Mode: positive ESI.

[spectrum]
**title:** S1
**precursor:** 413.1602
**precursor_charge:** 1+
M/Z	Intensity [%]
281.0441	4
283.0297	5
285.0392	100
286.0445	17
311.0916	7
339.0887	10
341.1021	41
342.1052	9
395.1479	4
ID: Ion formula C23H25O7+; adduct and structure open. Class: Benzopyrans. Estimated probability 0.99. Eluted at 318 s.

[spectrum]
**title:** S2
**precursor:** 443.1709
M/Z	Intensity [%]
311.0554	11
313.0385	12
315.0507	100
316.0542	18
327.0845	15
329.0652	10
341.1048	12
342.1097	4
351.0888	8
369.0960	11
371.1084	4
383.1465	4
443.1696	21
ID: Unknown. Eluted at 298 s.

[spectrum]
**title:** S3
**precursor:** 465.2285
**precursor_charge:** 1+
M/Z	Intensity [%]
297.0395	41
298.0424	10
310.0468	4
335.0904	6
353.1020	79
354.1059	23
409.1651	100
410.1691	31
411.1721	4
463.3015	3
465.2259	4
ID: Likely formula C28H32O6 ([M+H]+, ion C28H33O6+). Class: Benzopyrans. Estimated probability 0.98. Eluted at 463 s.

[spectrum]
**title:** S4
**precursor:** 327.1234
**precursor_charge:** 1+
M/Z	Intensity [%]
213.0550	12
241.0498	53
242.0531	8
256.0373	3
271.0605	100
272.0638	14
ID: Ion formula C19H19O5+; adduct and structure open. Class: Benzopyrans. Estimated probability 1.00. Eluted at 443 s.

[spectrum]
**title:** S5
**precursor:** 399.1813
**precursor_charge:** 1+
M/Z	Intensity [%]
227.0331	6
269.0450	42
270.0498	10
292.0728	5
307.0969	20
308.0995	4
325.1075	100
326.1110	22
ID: Likely formula C23H26O6 ([M+H]+, ion C23H27O6+). Class: Benzopyrans. Estimated probability 0.96. Eluted at 396 s.
Ranked candidates for C23H26O6 [M+H]+: CC(C)=CCc1c(O)cc2oc3ccc(O)c(CCC(C)(C)O)c3c(=O)c2c1O, p=0.12; other, p=0.88

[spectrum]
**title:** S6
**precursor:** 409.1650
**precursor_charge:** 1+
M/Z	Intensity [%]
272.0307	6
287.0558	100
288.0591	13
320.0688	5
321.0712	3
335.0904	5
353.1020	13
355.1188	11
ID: Best ion formula, uncertain: C24H25O6+. Class: Benzopyrans. Estimated probability 0.70. Eluted at 449 s.

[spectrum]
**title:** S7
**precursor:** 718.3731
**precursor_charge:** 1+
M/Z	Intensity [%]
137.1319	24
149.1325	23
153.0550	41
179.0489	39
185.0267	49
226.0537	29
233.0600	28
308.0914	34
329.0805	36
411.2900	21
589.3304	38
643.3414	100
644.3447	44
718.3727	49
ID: Likely formula C37H55N3O9S ([M+H]+, ion C37H56N3O9S+). Estimated probability 0.98. Eluted at 440 s.

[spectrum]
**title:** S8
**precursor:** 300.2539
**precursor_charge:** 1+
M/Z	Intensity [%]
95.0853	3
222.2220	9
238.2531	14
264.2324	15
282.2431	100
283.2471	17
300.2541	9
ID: Likely formula C17H33NO3 ([M+H]+, ion C17H34NO3+). Estimated probability 0.96. Eluted at 277 s.

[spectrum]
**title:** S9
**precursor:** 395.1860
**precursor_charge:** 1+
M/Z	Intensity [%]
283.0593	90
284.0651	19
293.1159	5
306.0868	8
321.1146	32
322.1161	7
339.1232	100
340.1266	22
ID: Likely formula C24H26O5 ([M+H]+, ion C24H27O5+). Class: Benzopyrans. Estimated probability 0.95. Eluted at 443 s.

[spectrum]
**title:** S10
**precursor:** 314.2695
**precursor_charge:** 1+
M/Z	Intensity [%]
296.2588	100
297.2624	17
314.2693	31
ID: Likely formula C18H35NO3 ([M+H]+, ion C18H36NO3+). Estimated probability 0.92. Eluted at 283 s.

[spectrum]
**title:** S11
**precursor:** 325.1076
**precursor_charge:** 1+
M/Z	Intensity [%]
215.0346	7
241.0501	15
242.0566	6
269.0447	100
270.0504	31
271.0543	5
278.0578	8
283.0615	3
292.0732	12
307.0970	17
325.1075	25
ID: Ion formula C19H17O5+; adduct and structure open. May be an in-source fragment. Estimated probability 1.00. Eluted at 468 s.

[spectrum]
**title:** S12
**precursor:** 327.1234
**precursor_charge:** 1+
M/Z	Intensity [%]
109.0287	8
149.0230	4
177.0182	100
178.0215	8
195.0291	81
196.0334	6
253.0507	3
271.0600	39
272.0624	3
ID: Best ion formula, uncertain: C19H19O5+. Estimated probability 0.67. Eluted at 424 s.

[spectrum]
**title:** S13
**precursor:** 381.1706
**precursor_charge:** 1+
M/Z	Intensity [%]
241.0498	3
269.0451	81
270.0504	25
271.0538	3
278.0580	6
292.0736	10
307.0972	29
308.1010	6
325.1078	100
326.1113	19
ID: Ion formula C23H25O5+; adduct and structure open. Class: Benzopyrans. Estimated probability 1.00. Eluted at 469 s.

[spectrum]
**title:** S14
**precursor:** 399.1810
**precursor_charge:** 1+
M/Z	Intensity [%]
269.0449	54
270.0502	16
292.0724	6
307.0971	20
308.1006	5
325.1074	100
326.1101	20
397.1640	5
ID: Likely formula C23H26O6 ([M+H]+, ion C23H27O6+). Class: Benzopyrans. Estimated probability 0.96. Eluted at 409 s.
Ranked candidates for C23H26O6 [M+H]+: CC(C)=CCc1c(O)cc2oc3ccc(O)c(CCC(C)(C)O)c3c(=O)c2c1O, p=0.12; other, p=0.88

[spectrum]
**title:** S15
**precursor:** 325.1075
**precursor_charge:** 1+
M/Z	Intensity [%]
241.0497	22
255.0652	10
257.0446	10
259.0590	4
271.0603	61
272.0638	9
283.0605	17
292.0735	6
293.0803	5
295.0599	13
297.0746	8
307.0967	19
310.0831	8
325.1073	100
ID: Likely formula C19H16O5 ([M+H]+, ion C19H17O5+). Class: Benzopyrans. Estimated probability 0.85. Eluted at 368 s.
Ranked candidates for C19H16O5 [M+H]+: C=C(C)C=Cc1c(OC)cc2oc3c(O)cccc3c(=O)c2c1O, p=0.09; C=C(C)C=Cc1c(OC)cc2oc3ccc(O)cc3c(=O)c2c1O, p=0.03; other, p=0.88

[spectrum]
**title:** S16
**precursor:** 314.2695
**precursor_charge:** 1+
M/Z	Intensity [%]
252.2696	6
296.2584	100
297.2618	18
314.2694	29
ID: Likely formula C18H35NO3 ([M+H]+, ion C18H36NO3+). Estimated probability 0.92. Eluted at 280 s.

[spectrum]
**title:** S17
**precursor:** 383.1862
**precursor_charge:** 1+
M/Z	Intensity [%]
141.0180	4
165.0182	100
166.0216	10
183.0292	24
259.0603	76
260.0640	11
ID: Level 3: related to the [M+H]+ ion of diplacone, CC(C)=CCCC(C)=CCc1c(O)cc2c(c1O)C(=O)CC(c1ccc(O)c(O)c1)O2, with -C2H2O (-42.0106 Da). Likely C23H26O5, observed as [M+H]+. Eluted at 421 s.

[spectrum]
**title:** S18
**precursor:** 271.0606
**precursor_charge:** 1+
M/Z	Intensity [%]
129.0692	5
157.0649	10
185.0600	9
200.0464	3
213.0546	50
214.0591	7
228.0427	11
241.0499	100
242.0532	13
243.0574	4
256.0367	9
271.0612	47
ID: Ion formula C15H11O5+; adduct and structure open. Estimated probability 0.99. Eluted at 441 s.

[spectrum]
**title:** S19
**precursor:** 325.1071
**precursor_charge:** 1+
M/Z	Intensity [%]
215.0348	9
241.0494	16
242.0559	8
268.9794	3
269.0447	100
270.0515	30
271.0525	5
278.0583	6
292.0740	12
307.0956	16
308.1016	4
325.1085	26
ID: Ion formula C19H17O5+; adduct and structure open. May be an in-source fragment. Estimated probability 1.00. Co-elutes with S14, which gives this ion as a fragment: possibly formed in the source. Eluted at 408 s.

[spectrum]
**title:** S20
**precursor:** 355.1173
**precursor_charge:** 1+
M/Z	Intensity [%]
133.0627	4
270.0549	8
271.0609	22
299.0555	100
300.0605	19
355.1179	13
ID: Likely formula C20H18O6 ([M+H]+, ion C20H19O6+). Estimated probability 0.94. Eluted at 385 s.
Ranked candidates for C20H18O6 [M+H]+: Luteone, CC(C)=CCc1c(O)cc2occ(-c3ccc(O)cc3O)c(=O)c2c1O, p=0.16; 2,3-Dehydrokievitone, CC(C)=CCc1c(O)cc(O)c2c(=O)c(-c3ccc(O)cc3O)coc12, p=0.05; other, p=0.79

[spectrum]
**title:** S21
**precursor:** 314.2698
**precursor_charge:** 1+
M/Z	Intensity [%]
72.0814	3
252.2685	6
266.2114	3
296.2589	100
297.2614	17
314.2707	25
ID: Likely formula C18H35NO3 ([M+H]+, ion C18H36NO3+). Estimated probability 0.92. Eluted at 275 s.

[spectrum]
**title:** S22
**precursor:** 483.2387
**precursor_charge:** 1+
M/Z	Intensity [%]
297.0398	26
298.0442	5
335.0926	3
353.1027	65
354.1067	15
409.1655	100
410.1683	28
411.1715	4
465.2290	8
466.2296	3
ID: Ion formula C28H35O7+; adduct and structure open. Class: Benzopyrans. Estimated probability 0.99. Eluted at 463 s.

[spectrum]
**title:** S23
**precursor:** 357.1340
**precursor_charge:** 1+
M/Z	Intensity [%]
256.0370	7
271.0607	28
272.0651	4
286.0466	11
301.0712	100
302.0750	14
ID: Likely formula C20H20O6 ([M+H]+, ion C20H21O6+). Class: Benzopyrans. Estimated probability 0.88. Eluted at 451 s.

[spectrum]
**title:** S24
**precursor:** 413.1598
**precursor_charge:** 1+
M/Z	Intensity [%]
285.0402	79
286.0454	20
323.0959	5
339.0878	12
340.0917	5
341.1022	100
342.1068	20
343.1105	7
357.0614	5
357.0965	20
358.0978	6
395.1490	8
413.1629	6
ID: Ion formula C23H25O7+; adduct and structure open. Class: Benzopyrans. Estimated probability 0.99. Eluted at 315 s.

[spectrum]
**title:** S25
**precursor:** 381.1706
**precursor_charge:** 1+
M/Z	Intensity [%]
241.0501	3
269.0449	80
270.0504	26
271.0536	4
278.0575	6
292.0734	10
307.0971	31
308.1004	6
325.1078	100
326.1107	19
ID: Ion formula C23H25O5+; adduct and structure open. Class: Benzopyrans. Estimated probability 1.00. Eluted at 468 s.

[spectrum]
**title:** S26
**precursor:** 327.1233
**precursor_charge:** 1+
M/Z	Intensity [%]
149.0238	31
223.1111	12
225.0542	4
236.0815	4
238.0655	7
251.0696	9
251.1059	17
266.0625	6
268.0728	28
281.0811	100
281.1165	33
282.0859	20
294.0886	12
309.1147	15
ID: Ion formula C19H19O5+; adduct and structure open. Class: 2-arylbenzofuran flavonoids. Estimated probability 1.00. Eluted at 377 s.

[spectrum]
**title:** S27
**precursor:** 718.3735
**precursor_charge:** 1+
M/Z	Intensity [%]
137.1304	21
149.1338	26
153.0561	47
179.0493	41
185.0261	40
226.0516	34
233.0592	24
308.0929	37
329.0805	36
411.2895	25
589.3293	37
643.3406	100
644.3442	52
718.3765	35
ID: Likely formula C37H55N3O9S ([M+H]+, ion C37H56N3O9S+). Estimated probability 0.98. Eluted at 442 s.

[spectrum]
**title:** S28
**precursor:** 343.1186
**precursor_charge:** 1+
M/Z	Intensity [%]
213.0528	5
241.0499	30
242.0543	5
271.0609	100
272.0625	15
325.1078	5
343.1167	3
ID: Ion formula C19H19O6+; adduct and structure open. Class: Benzopyrans. Estimated probability 0.97. Eluted at 301 s.

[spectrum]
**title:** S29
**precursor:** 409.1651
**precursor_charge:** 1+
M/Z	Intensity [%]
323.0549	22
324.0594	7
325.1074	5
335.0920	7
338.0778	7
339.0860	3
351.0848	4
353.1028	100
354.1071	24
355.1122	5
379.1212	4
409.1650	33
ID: Ion formula C24H25O6+; adduct and structure open. Class: Benzopyrans. Estimated probability 1.00. Eluted at 401 s.

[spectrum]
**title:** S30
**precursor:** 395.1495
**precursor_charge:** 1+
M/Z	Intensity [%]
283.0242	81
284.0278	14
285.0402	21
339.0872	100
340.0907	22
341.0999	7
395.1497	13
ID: Ion formula C23H23O6+; adduct and structure open. Class: Benzopyrans. Estimated probability 0.91. Eluted at 419 s.
Ranked candidates for C23H22O6 [M+H]+: CC(C)=CCc1c(O)c(CC=C(C)C)c2oc3c(c(=O)c2c1O)C=CC(=O)C3=O, p=0.20; Morusignin J, CC(C)=CCc1c2c(c3oc4c(O)ccc(O)c4c(=O)c3c1O)C=CC(C)(C)O2, p=0.07; other, p=0.73

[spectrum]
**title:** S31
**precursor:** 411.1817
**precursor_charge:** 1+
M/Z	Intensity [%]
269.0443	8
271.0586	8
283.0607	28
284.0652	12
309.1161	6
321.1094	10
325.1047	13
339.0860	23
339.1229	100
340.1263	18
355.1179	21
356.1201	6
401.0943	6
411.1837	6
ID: Ion formula C24H27O6+; adduct and structure open. Estimated probability 0.90. Eluted at 375 s.

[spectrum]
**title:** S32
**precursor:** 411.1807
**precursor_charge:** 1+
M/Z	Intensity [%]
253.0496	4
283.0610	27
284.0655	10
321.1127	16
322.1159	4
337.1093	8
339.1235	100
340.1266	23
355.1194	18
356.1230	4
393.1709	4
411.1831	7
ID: Ion formula C24H27O6+; adduct and structure open. Estimated probability 0.90. Eluted at 373 s.

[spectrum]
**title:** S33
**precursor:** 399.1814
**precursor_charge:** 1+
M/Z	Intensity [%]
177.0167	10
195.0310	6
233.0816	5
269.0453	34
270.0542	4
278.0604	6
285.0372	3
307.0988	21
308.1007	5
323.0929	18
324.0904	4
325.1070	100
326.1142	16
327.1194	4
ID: Likely formula C23H26O6 ([M+H]+, ion C23H27O6+). Class: Benzopyrans. Estimated probability 0.94. Eluted at 398 s.
Ranked candidates for C23H26O6 [M+H]+: CC(C)=CCc1c(O)cc2oc3ccc(O)c(CCC(C)(C)O)c3c(=O)c2c1O, p=0.12; other, p=0.88

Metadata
Source given for the study: food metagenome
Acquired on: maXis
Run details: method: C18 reverse phase UHPLC, ESI positive, Bruker maXis impact HD; food category: food_source_plant; extract: ethanol-water (19:1); material: mangosteen; setting: solid material, frozen
Project: GFOP - Food - Beverage - Data set 1
Accession: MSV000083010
